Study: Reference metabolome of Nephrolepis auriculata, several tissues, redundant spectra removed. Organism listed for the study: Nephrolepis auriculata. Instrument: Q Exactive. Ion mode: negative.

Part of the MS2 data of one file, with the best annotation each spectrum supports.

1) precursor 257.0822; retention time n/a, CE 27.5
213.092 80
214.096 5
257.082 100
Likely formula C15H14O4 ([M-H]-, ion C15H13O4-). (p = 0.99).
Peak formulas, by exact mass: 213.092 C14H13O2- (loss of CO2) | 257.082 C15H13O4- precursor

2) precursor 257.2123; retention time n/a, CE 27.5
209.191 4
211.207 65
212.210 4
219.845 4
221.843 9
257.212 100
Composition C15H29O3-; not identified further. Class: Fatty Acyls. (p = 1.00).
Peak formulas, by exact mass: 209.191 C14H25O- (loss of CH4O2) | 211.207 C14H27O- (loss of CH2O2) | 257.212 C15H29O3- precursor

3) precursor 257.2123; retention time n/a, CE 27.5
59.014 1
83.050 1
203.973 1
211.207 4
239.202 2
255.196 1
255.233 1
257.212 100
Composition C15H29O3-; not identified further. Class: Fatty Acyls. (p = 1.00).
Peak formulas, by exact mass: 59.014 C2H3O2- | 83.050 C5H7O- | 211.207 C14H27O- (loss of CH2O2) | 239.202 C15H27O2- (loss of H2O) | 257.212 C15H29O3- precursor

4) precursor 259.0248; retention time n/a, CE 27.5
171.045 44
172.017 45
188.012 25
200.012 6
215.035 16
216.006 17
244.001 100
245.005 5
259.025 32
Likely formula C13H8O6 ([M-H]-, ion C13H7O6-). (p = 0.98).
Peak formulas, by exact mass: 171.045 C11H7O2- (loss of C2O4) | 215.035 C12H7O4- (loss of CO2) | 259.025 C13H7O6- precursor

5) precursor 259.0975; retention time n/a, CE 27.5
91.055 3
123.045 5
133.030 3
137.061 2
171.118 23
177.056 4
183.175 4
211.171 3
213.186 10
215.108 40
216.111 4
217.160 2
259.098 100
Likely formula C15H16O4 ([M-H]-, ion C15H15O4-). (p = 0.93).
Peak formulas, by exact mass: 91.055 C7H7- | 123.045 C7H7O2- | 133.030 C8H5O2- | 137.061 C8H9O2- | 171.118 C13H15- (loss of C2O4) | 177.056 C10H9O3- (loss of C5H6O) | 215.108 C14H15O2- (loss of CO2) | 259.098 C15H15O4- precursor
Structure candidates for C15H16O4 [M-H]-, most likely first: 0.11 C=C1C(=O)OCC2C(C(=O)O)=CC3C(C)C(C)=CC123 | 0.89 none of these

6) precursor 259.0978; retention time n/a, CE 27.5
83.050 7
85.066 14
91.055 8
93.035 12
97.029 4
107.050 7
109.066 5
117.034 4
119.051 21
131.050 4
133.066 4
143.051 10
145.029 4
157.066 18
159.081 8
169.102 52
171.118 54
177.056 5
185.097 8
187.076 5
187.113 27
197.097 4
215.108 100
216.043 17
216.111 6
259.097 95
Likely formula C15H16O4 ([M-H]-, ion C15H15O4-). (p = 0.98).
Peak formulas, by exact mass: 83.050 C5H7O- | 85.066 C5H9O- | 91.055 C7H7- | 93.035 C6H5O- | 97.029 C5H5O2- | 107.050 C7H7O- | 109.066 C7H9O- | 117.034 C8H5O- | 119.051 C8H7O- | 131.050 C9H7O- | 133.066 C9H9O- | 143.051 C10H7O- | 145.029 C9H5O2- | 157.066 C11H9O- | 169.102 C13H13- (loss of C2H2O4) | 171.118 C13H15- (loss of C2O4) | 177.056 C10H9O3- (loss of C5H6O) | 185.097 C13H13O- (loss of C2H2O3) | 187.076 C12H11O2- (loss of C3H4O2) | 187.113 C13H15O- (loss of C2O3) | 197.097 C14H13O- (loss of CH2O3) | 215.108 C14H15O2- (loss of CO2) | 216.043 C12H8O4-• | 259.097 C15H15O4- precursor

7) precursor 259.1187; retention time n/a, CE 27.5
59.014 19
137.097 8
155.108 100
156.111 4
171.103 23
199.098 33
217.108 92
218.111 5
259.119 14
Composition C12H19O6-; not identified further. (p = 1.00).
Peak formulas, by exact mass: 59.014 C2H3O2- | 137.097 C9H13O- | 155.108 C9H15O2- | 171.103 C9H15O3- (loss of C3H4O3) | 199.098 C10H15O4- (loss of C2H4O2) | 217.108 C10H17O5- (loss of C2H2O) | 259.119 C12H19O6- precursor

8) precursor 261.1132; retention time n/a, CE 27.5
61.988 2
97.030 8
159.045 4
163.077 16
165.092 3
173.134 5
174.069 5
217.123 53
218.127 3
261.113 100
Likely formula C15H18O4 ([M-H]-, ion C15H17O4-). (p = 0.99).
Peak formulas, by exact mass: 97.030 C5H5O2- | 159.045 C10H7O2- | 163.077 C10H11O2- (loss of C5H6O2) | 165.092 C10H13O2- (loss of C5H4O2) | 173.134 C13H17- (loss of C2O4) | 217.123 C14H17O2- (loss of CO2) | 261.113 C15H17O4- precursor

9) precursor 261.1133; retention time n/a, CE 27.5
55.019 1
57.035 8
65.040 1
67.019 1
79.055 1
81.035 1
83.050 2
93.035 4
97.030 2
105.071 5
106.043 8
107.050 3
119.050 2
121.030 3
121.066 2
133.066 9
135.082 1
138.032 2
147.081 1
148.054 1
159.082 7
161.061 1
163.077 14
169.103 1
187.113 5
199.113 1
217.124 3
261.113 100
Likely formula C15H18O4 ([M-H]-, ion C15H17O4-). (p = 0.99).
Peak formulas, by exact mass: 55.019 C3H3O- | 57.035 C3H5O- | 65.040 C5H5- | 67.019 C4H3O- | 79.055 C6H7- | 81.035 C5H5O- | 83.050 C5H7O- | 93.035 C6H5O- | 97.030 C5H5O2- | 105.071 C8H9- | 106.043 C7H6O-• | 107.050 C7H7O- | 119.050 C8H7O- | 121.030 C7H5O2- | 121.066 C8H9O- | 133.066 C9H9O- | 135.082 C9H11O- | 138.032 C7H6O3-• | 147.081 C10H11O- | 159.082 C11H11O- | 161.061 C10H9O2- | 163.077 C10H11O2- (loss of C5H6O2) | 169.103 C13H13- (loss of C2H4O4) | 187.113 C13H15O- (loss of C2H2O3) | 199.113 C14H15O- (loss of CH2O3) | 217.124 C14H17O2- (loss of CO2) | 261.113 C15H17O4- precursor

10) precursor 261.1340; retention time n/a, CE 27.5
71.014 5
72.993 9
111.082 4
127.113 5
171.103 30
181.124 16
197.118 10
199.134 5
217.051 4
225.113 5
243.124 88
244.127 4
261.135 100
Likely formula C12H22O6 ([M-H]-, ion C12H21O6-). (p = 0.94).
Peak formulas, by exact mass: 71.014 C3H3O2- | 72.993 C2HO3- | 111.082 C7H11O- | 127.113 C8H15O- | 171.103 C9H15O3- (loss of C3H6O3) | 181.124 C11H17O2- (loss of CH4O4) | 197.118 C11H17O3- (loss of CH2O2 + H2O) | 199.134 C11H19O3- (loss of CH2O3) | 225.113 C12H17O4- (loss of 2 H2O) | 243.124 C12H19O5- (loss of H2O) | 261.135 C12H21O6- precursor
Structure candidates for C12H22O6 [M-H]-, most likely first: 0.13 O=C(O)CCCCCCCC(O)CC(O)C(=O)O (in silico) | 0.87 none of these

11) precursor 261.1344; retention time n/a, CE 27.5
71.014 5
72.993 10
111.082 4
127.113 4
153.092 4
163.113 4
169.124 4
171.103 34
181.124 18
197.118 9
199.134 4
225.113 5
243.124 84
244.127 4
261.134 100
Likely formula C12H22O6 ([M-H]-, ion C12H21O6-). (p = 0.95).
Peak formulas, by exact mass: 71.014 C3H3O2- | 72.993 C2HO3- | 111.082 C7H11O- | 127.113 C8H15O- | 153.092 C9H13O2- | 163.113 C11H15O- (loss of CH6O5) | 169.124 C10H17O2- (loss of C2H4O4) | 171.103 C9H15O3- (loss of C3H6O3) | 181.124 C11H17O2- (loss of CH4O4) | 197.118 C11H17O3- (loss of CH2O2 + H2O) | 199.134 C11H19O3- (loss of CH2O3) | 225.113 C12H17O4- (loss of 2 H2O) | 243.124 C12H19O5- (loss of H2O) | 261.134 C12H21O6- precursor
Structure candidates for C12H22O6 [M-H]-, most likely first: 0.13 O=C(O)CCCCCCCC(O)CC(O)C(=O)O (in silico) | 0.87 none of these

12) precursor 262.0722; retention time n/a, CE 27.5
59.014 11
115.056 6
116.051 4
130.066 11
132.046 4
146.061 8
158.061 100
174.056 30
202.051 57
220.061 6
Composition C13H12NO5-; not identified further. (p = 1.00).
Peak formulas, by exact mass: 59.014 C2H3O2- | 115.056 C9H7- | 116.051 C8H6N- | 130.066 C9H8N- | 132.046 C8H6NO- | 146.061 C9H8NO- | 158.061 C10H8NO- | 174.056 C10H8NO2- (loss of C3H4O3) | 202.051 C11H8NO3- (loss of C2H4O2)
